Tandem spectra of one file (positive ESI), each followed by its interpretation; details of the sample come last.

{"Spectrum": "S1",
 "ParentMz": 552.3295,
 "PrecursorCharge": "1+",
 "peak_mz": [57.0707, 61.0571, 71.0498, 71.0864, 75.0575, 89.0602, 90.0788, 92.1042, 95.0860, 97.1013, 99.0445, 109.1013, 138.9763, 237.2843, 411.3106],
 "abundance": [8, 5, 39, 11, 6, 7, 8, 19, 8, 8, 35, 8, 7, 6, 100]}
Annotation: Ion formula C26H51NO9P+; adduct and structure open. Confidence 1.00. Eluted at 1.7 min. CE 30.
Peak assignments: 411.3106: C24H43O5+ (loss of C2H8NO4P) | 109.1013: C8H13+ | 99.0445: C5H7O2+ | 97.1013: C7H13+ | 95.0860: C7H11+ | 89.0602: C4H9O2+ | 71.0864: C5H11+ | 71.0498: C4H7O+ | 57.0707: C4H9+

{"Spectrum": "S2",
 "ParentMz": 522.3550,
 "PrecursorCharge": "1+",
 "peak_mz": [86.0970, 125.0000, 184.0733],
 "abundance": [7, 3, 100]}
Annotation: Ion formula C26H53NO7P+; adduct and structure open. Likely class: Glycerophospholipids. Confidence 1.00. Eluted at 1.7 min. CE 30.
Peak assignments: 184.0733: C5H15NO4P+ | 86.0970: C5H12N+

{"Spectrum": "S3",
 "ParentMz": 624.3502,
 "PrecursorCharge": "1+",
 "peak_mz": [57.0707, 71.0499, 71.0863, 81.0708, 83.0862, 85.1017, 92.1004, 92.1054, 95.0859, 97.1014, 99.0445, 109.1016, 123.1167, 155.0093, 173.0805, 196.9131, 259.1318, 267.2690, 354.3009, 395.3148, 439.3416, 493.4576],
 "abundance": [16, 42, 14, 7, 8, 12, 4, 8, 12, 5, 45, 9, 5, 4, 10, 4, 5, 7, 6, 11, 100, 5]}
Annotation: Ion formula C29H55NO11P+; adduct and structure open. Likely class: Glycerophospholipids. Confidence 0.98. Eluted at 1.7 min. CE 30.
Peak assignments: 439.3416: C26H47O5+ (loss of C3H8NO6P) | 354.3009: C21H40NO3+ | 267.2690: C18H35O+ | 259.1318: C9H24O6P+ | 173.0805: C8H13O4+ | 123.1167: C9H15+ | 109.1016: C8H13+ | 99.0445: C5H7O2+ | 97.1014: C7H13+ | 95.0859: C7H11+ | 85.1017: C6H13+ | 83.0862: C6H11+ | 81.0708: C6H9+ | 71.0863: C5H11+ | 71.0499: C4H7O+ | 57.0707: C4H9+

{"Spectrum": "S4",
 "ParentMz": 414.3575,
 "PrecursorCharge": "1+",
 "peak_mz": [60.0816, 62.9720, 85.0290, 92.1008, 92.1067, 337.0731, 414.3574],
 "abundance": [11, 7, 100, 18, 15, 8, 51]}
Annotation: Ion formula C24H48NO4+; adduct and structure open. Confidence 0.92. Eluted at 1.7 min. CE 30.
Peak assignments: 414.3574: precursor | 85.0290: C4H5O2+ | 60.0816: C3H10N+

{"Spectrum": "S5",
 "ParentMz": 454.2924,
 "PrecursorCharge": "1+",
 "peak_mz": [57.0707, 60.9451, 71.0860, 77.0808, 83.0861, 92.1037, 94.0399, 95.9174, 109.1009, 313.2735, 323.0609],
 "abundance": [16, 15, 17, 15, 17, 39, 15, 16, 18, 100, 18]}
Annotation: lysophosphatidylethanolamine; LPE 16:0; C21H44NO7P; [M+H]+. Eluted at 1.7 min. CE 30.
Peak assignments: 313.2735: C19H37O3+ (loss of C2H8NO4P) | 109.1009: C8H13+ | 83.0861: C6H11+ | 71.0860: C5H11+ | 57.0707: C4H9+

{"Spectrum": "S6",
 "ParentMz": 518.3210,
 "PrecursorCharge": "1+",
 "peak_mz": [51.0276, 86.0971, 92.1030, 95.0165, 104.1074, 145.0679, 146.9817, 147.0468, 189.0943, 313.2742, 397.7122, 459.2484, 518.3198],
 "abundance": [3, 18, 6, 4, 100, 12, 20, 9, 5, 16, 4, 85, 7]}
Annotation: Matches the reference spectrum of LPC 16:0: C24H50NO7P, ion [M+Na]+. Eluted at 1.7 min. CE 30.
Peak assignments: 518.3198: precursor | 459.2484: C21H41NaO7P+ (loss of C3H9N) | 313.2742: C19H37O3+ | 146.9817: C2H5NaO4P+ | 104.1074: C5H14NO+ | 86.0971: C5H12N+

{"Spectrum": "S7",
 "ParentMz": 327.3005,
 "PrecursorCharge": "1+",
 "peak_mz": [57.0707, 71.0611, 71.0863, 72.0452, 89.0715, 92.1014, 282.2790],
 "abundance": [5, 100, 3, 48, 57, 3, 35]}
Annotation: Ion C19H39N2O2+, likely [M+H]+ of C19H38N2O2; structure open. Confidence 0.94. Eluted at 1.9 min. CE 30.
Structure candidates for C19H38N2O2 [M+H]+, most likely first: 0.07 CCCCCCCCCCCCCCCC(=O)NCCNC=O (in silico) | 0.04 N-(3-amino-3-oxopropyl)hexadecanamide, CCCCCCCCCCCCCCCC(=O)NCCC(N)=O | 0.89 something else
Peak assignments: 282.2790: C18H36NO+ (loss of CH3NO) | 89.0715: C3H9N2O+ | 72.0452: C3H6NO+ | 71.0611: C3H7N2+ | 57.0707: C4H9+

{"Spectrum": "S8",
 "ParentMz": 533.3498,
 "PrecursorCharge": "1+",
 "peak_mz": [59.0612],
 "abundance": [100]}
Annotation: Ion formula C30H50N2O4P+; adduct and structure open. Another ion of the same compound would help confirm this. Confidence 0.95. Eluted at 1.8 min. CE 30.
Peak assignments: 59.0612: C2H7N2+

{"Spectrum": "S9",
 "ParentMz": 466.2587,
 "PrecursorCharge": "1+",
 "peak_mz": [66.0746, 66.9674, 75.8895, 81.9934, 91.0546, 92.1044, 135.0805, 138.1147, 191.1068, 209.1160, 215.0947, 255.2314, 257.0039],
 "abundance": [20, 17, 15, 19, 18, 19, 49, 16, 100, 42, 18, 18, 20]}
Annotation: Ion formula C28H36NO5+; adduct and structure open. Another ion of the same compound would help confirm this. Confidence 0.92. Eluted at 1.8 min. CE 30.
Peak assignments: 215.0947: C13H13NO2+• | 191.1068: C12H15O2+ | 135.0805: C9H11O+ | 91.0546: C7H7+ | 81.9934: C3NO2+

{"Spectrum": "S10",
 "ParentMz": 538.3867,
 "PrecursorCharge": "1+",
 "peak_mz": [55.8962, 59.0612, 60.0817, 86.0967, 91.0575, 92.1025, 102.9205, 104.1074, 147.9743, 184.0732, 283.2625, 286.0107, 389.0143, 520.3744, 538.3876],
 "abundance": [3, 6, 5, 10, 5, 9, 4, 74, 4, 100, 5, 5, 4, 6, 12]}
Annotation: Lipid: LPC 19:0 (C27H56NO7P, [M+H]+). Eluted at 2.1 min. CE 30.
Peak assignments: 538.3876: precursor | 184.0732: C5H15NO4P+ | 104.1074: C5H14NO+ | 86.0967: C5H12N+ | 60.0817: C3H10N+

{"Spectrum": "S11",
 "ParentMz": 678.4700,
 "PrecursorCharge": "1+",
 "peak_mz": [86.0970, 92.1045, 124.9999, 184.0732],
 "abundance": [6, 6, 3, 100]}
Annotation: Ion formula C35H69NO9P+; adduct and structure open. Confidence 0.98. Eluted at 2.1 min. CE 30.
Peak assignments: 184.0732: C5H15NO4P+ | 86.0970: C5H12N+

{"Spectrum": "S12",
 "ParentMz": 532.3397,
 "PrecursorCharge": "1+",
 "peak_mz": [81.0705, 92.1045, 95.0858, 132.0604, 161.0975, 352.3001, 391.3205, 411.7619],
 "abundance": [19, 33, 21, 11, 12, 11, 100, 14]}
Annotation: Fragments are those of a lysophosphatidylethanolamine. Mass fits LPE 22:3, C27H50NO7P, as [M+H]+. Eluted at 2.0 min. CE 30.
Peak assignments: 391.3205: C25H43O3+ (loss of C2H8NO4P) | 161.0975: C11H13O+ | 95.0858: C7H11+ | 81.0705: C6H9+

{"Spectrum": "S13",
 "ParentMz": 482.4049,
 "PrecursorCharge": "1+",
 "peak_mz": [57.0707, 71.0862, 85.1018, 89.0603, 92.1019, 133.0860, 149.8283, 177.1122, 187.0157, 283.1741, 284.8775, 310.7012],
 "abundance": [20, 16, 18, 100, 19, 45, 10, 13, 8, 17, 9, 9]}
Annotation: Ion C25H56NO7+, likely [M+NH4]+ of C25H52O7; structure open. Likely class: Organooxygen compounds. Confidence 0.95. Eluted at 1.7 min. CE 30.
Structure candidates for C25H52O7 [M+NH4]+, most likely first: 0.30 CCCCCCCCCCCCCOCCOCCOCCOCCOCCOCCO | 0.11 CC(C)CCCCCCCCCCOCCOCCOCCOCCOCCOCCO | 0.59 something else
Peak assignments: 85.1018: C6H13+ | 71.0862: C5H11+ | 57.0707: C4H9+

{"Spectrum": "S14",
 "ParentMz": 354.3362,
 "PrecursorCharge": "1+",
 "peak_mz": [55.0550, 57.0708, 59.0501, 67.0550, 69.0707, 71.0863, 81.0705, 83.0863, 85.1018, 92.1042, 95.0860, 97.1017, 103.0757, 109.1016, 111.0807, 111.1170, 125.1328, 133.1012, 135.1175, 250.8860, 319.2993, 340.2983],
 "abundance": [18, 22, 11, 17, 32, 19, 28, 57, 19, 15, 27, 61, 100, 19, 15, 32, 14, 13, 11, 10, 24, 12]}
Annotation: Ion formula C22H44NO2+; adduct and structure open. Confidence 0.99. Eluted at 2.1 min. CE 30.
Peak assignments: 319.2993: C22H39O+ (loss of H2O + NH3) | 135.1175: C10H15+ | 133.1012: C10H13+ | 125.1328: C9H17+ | 111.1170: C8H15+ | 111.0807: C7H11O+ | 109.1016: C8H13+ | 103.0757: C5H11O2+ | 97.1017: C7H13+ | 95.0860: C7H11+ | 85.1018: C6H13+ | 83.0863: C6H11+ | 81.0705: C6H9+ | 71.0863: C5H11+ | 69.0707: C5H9+ | 67.0550: C5H7+ | 59.0501: C3H7O+ | 57.0708: C4H9+ | 55.0550: C4H7+

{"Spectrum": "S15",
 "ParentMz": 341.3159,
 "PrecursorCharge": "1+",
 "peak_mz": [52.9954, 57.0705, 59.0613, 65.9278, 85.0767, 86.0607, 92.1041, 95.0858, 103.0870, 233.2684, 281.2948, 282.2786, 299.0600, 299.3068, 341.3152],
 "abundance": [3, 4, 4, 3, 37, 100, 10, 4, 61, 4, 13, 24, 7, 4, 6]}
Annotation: Ion C20H41N2O2+, likely [M+H]+ of C20H40N2O2; structure open. Confidence 0.98. Eluted at 1.9 min. CE 30.
Structure candidates for C20H40N2O2 [M+H]+, most likely first: 0.20 CCCCCCCCCCCCCCCC(=O)NCCNC(C)=O (in silico) | 0.80 something else
Peak assignments: 341.3152: precursor | 103.0870: C4H11N2O+ | 86.0607: C4H8NO+ | 85.0767: C4H9N2+

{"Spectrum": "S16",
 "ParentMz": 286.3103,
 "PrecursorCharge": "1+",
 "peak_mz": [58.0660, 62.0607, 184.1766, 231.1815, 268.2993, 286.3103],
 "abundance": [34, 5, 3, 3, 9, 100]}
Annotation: Ion formula C18H40NO+; adduct and structure open. Confidence 0.99. Eluted at 2.0 min. CE 30.
Peak assignments: 286.3103: precursor | 62.0607: C2H8NO+ | 58.0660: C3H8N+

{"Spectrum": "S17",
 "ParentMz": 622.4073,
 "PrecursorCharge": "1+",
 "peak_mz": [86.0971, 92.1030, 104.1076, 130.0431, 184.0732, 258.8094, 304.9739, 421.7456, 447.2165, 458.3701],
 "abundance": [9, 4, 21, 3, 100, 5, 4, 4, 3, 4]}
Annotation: Ion formula C31H61NO9P+; adduct and structure open. Confidence 0.99. Eluted at 2.0 min. CE 30.
Peak assignments: 184.0732: C5H15NO4P+ | 104.1076: C5H14NO+ | 86.0971: C5H12N+

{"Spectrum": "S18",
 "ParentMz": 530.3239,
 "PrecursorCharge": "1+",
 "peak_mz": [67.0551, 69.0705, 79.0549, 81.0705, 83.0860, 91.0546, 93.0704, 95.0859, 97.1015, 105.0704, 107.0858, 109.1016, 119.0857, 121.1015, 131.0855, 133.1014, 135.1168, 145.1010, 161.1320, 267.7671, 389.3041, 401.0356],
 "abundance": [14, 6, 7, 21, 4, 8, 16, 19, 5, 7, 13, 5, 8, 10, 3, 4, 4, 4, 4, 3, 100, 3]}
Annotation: Level 3: LPE 22:4 | C27H48NO7P | [M+H]+. Eluted at 1.8 min. CE 30.
Peak assignments: 145.1010: C11H13+ | 135.1168: C10H15+ | 133.1014: C10H13+ | 121.1015: C9H13+ | 119.0857: C9H11+ | 109.1016: C8H13+ | 107.0858: C8H11+ | 105.0704: C8H9+ | 97.1015: C7H13+ | 95.0859: C7H11+ | 93.0704: C7H9+ | 91.0546: C7H7+ | 81.0705: C6H9+ | 79.0549: C6H7+ | 69.0705: C5H9+ | 67.0551: C5H7+

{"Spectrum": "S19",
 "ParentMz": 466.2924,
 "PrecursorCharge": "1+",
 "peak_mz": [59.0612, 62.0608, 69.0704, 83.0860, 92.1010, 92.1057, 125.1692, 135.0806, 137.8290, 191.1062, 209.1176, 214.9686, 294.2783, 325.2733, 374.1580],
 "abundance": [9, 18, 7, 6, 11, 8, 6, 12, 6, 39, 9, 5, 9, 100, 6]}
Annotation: Fragments are those of a lysophosphatidylethanolamine. Mass fits LPE 17:1, C22H44NO7P, as [M+H]+. Eluted at 1.7 min. CE 30.
Peak assignments: 209.1176: C12H17O3+ | 135.0806: C9H11O+ | 83.0860: C6H11+ | 69.0704: C5H9+ | 62.0608: C2H8NO+

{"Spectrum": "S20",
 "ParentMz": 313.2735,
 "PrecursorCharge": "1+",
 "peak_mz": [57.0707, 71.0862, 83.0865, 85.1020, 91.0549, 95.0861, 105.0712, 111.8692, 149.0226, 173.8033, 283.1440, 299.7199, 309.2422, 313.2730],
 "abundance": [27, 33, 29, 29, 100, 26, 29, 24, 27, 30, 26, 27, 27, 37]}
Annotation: Ion formula C19H37O3+; adduct and structure open. May be an in-source fragment. Confidence 0.95. Eluted at 2.1 min. CE 30.
Peak assignments: 313.2730: precursor | 95.0861: C7H11+ | 91.0549: C7H7+ | 85.1020: C6H13+ | 83.0865: C6H11+ | 71.0862: C5H11+ | 57.0707: C4H9+

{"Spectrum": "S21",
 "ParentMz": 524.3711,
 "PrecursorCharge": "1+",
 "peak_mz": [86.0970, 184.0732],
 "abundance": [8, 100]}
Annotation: Ion formula C26H55NO7P+; adduct and structure open. Confidence 1.00. Eluted at 1.9 min. CE 30.
Peak assignments: 184.0732: C5H15NO4P+ | 86.0970: C5H12N+

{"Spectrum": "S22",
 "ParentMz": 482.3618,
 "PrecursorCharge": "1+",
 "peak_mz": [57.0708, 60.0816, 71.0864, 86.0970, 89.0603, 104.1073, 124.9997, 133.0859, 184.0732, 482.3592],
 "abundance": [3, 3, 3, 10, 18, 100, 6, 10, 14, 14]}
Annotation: C24H52NO6P, seen as [M+H]+: LPC O-16:0. Branching and the place of the chain on the backbone are not determined. Eluted at 1.8 min. CE 30.
Peak assignments: 482.3592: precursor | 184.0732: C5H15NO4P+ | 124.9997: C2H6O4P+ | 104.1073: C5H14NO+ | 86.0970: C5H12N+ | 71.0864: C5H11+ | 60.0816: C3H10N+ | 57.0708: C4H9+

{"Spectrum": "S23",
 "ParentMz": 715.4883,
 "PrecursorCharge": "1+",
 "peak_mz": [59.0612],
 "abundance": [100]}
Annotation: Ion formula C41H67N2O8+; adduct and structure open. Another ion of the same compound would help confirm this. Confidence 0.92. Eluted at 2.0 min. CE 30.
Peak assignments: 59.0612: C2H7N2+

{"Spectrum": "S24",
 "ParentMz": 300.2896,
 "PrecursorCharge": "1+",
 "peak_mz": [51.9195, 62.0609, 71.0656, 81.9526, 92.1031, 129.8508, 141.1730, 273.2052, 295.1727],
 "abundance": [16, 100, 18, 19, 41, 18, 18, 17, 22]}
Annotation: NAE 16:0, C18H37NO2, [M+H]+; N-acylethanolamine by its class-specific fragments. Eluted at 2.0 min. CE 30.
Peak assignments: 62.0609: C2H8NO+

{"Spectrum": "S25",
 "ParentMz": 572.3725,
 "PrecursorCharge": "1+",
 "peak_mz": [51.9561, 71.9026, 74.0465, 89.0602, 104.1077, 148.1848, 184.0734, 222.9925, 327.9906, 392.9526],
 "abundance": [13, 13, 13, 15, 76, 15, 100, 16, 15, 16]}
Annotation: Fragments are those of a lysophosphatidylcholine. Mass fits LPC 22:4, C30H54NO7P, as [M+H]+. Eluted at 1.8 min. CE 30.
Peak assignments: 184.0734: C5H15NO4P+ | 104.1077: C5H14NO+

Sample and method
Organism or sample type: Homo sapiens
Instrument: Thermo Q Exactive Orbitrap
Method: lipidomics, positive mode
Extract: MeOH:MeCN:H2O (5:3:2)
Material: cultured CD34+-derived reticulocytes
Dataset: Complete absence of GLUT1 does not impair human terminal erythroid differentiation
